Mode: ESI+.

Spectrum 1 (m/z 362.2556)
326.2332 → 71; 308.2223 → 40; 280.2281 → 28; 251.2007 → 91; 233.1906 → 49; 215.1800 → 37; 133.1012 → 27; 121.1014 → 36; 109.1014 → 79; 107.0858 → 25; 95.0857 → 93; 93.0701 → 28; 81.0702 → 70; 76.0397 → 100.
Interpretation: C18H36NO6+; most likely C18H35NO6 as [M+H]+. No structure assigned. Class: Carboxylic acids and derivatives. Retention time: 3.3 min.
Candidates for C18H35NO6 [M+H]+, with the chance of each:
O=C(O)CNC(=O)CCCCCCCC(O)C(O)CCCCCCO (in silico) 16%
none of these 84%
Fragment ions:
326.2332 = C18H32NO4+
308.2223 = C18H30NO3+
280.2281 = C17H30NO2+
251.2007 = C16H27O2+
233.1906 = C16H25O+
215.1800 = C16H23+
133.1012 = C10H13+
121.1014 = C9H13+
109.1014 = C8H13+
107.0858 = C8H11+
95.0857 = C7H11+
93.0701 = C7H9+
81.0702 = C6H9+
76.0397 = C2H6NO2+

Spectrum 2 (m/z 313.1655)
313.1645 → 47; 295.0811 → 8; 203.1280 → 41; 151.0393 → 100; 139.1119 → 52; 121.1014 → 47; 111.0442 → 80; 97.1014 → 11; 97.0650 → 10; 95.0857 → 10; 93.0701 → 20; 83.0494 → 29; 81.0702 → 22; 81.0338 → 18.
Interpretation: Ion formula probably C16H25O6+. Another ion of the same compound would help confirm this. Retention time: 3.3 min.
Fragment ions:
313.1645 = C16H25O6+ precursor
203.1280 = C10H19O4+
151.0393 = C8H7O3+
139.1119 = C9H15O+
121.1014 = C9H13+
111.0442 = C6H7O2+
97.1014 = C7H13+
97.0650 = C6H9O+
95.0857 = C7H11+
93.0701 = C7H9+
83.0494 = C5H7O+
81.0702 = C6H9+
81.0338 = C5H5O+

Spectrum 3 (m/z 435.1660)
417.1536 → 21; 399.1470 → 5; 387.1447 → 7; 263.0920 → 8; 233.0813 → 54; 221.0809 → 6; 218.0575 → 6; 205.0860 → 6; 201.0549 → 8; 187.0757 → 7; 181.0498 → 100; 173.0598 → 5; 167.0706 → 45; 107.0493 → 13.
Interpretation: C22H27O9+; most likely C22H26O9 as [M+H]+. No structure assigned. Class: Furanoid lignans. Retention time: 3.3 min.
Candidates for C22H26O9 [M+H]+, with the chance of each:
Ciwujiatone, COc1cc(C(=O)C2COC(c3cc(OC)c(O)c(OC)c3)C2CO)cc(OC)c1O 45%
COc1cc(C2OCC3C2COC3(O)c2cc(OC)c(O)c(OC)c2)cc(OC)c1O (in silico) 3%
none of these 52%
Fragment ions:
417.1536 = C22H25O8+
387.1447 = C21H23O7+
263.0920 = C14H15O5+
233.0813 = C13H13O4+
221.0809 = C12H13O4+
205.0860 = C12H13O3+
201.0549 = C12H9O3+
187.0757 = C12H11O2+
181.0498 = C9H9O4+
173.0598 = C11H9O2+
167.0706 = C9H11O3+
107.0493 = C7H7O+

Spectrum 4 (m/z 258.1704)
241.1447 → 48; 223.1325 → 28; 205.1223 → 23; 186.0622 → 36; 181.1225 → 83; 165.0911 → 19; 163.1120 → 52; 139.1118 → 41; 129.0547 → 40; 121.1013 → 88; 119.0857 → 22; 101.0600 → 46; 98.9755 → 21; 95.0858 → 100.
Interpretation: C13H24NO4+; most likely C13H20O4 as [M+NH4]+. No structure assigned. Retention time: 3.3 min.
Fragment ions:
241.1447 = C13H21O4+
223.1325 = C13H19O3+
205.1223 = C13H17O2+
181.1225 = C11H17O2+
165.0911 = C10H13O2+
163.1120 = C11H15O+
139.1118 = C9H15O+
129.0547 = C6H9O3+
121.1013 = C9H13+
119.0857 = C9H11+
101.0600 = C5H9O2+
95.0858 = C7H11+

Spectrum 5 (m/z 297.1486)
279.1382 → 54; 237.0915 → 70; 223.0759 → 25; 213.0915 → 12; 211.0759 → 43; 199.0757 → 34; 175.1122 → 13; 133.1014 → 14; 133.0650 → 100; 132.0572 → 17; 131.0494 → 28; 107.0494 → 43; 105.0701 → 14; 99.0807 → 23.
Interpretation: The ion is C19H21O3+. Retention time: 3.3 min.
Fragment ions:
279.1382 = C19H19O2+
237.0915 = C16H13O2+
223.0759 = C15H11O2+
213.0915 = C14H13O2+
211.0759 = C14H11O2+
199.0757 = C13H11O2+
175.1122 = C12H15O+
133.1014 = C10H13+
133.0650 = C9H9O+
132.0572 = C9H8O+•
131.0494 = C9H7O+
107.0494 = C7H7O+
105.0701 = C8H9+
99.0807 = C6H11O+

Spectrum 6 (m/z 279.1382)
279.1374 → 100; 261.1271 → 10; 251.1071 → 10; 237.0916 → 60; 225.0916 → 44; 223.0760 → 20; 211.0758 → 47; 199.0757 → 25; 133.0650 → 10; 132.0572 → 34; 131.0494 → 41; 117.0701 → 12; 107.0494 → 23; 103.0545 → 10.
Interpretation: The ion is C19H19O2+. Retention time: 3.3 min.
Fragment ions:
279.1374 = C19H19O2+ precursor
261.1271 = C19H17O+
251.1071 = C17H15O2+
237.0916 = C16H13O2+
225.0916 = C15H13O2+
223.0760 = C15H11O2+
211.0758 = C14H11O2+
199.0757 = C13H11O2+
133.0650 = C9H9O+
132.0572 = C9H8O+•
131.0494 = C9H7O+
117.0701 = C9H9+
107.0494 = C7H7O+
103.0545 = C8H7+

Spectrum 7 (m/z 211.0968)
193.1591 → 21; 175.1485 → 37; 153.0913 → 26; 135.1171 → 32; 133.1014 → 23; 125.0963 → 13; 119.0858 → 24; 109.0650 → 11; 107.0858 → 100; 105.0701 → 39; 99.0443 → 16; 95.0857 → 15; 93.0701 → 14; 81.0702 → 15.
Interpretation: C11H15O4+; most likely C11H14O4 as [M+H]+. No structure assigned. Retention time: 3.3 min.
Fragment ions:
153.0913 = C9H13O2+
133.1014 = C10H13+
125.0963 = C8H13O+
119.0858 = C9H11+
109.0650 = C7H9O+
107.0858 = C8H11+
105.0701 = C8H9+
99.0443 = C5H7O2+
95.0857 = C7H11+
93.0701 = C7H9+
81.0702 = C6H9+

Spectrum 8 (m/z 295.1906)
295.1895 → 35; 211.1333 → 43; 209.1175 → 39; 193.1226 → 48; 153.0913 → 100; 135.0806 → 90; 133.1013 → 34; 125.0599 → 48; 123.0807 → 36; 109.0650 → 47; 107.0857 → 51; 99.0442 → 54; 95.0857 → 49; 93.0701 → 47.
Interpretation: C17H27O4+; most likely C17H26O4 as [M+H]+. No structure assigned. Retention time: 3.4 min.
Fragment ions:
295.1895 = C17H27O4+ precursor
211.1333 = C12H19O3+
209.1175 = C12H17O3+
193.1226 = C12H17O2+
153.0913 = C9H13O2+
135.0806 = C9H11O+
133.1013 = C10H13+
125.0599 = C7H9O2+
123.0807 = C8H11O+
109.0650 = C7H9O+
107.0857 = C8H11+
99.0442 = C5H7O2+
95.0857 = C7H11+
93.0701 = C7H9+

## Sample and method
Study organism: Homo sapiens
Instrument: Q Exactive
Preparation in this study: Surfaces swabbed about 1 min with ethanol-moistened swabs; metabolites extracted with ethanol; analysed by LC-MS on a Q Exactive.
Extract: ethanol
Setting: house
Material: surface swab
Title: Homechem LCMS data
Keywords: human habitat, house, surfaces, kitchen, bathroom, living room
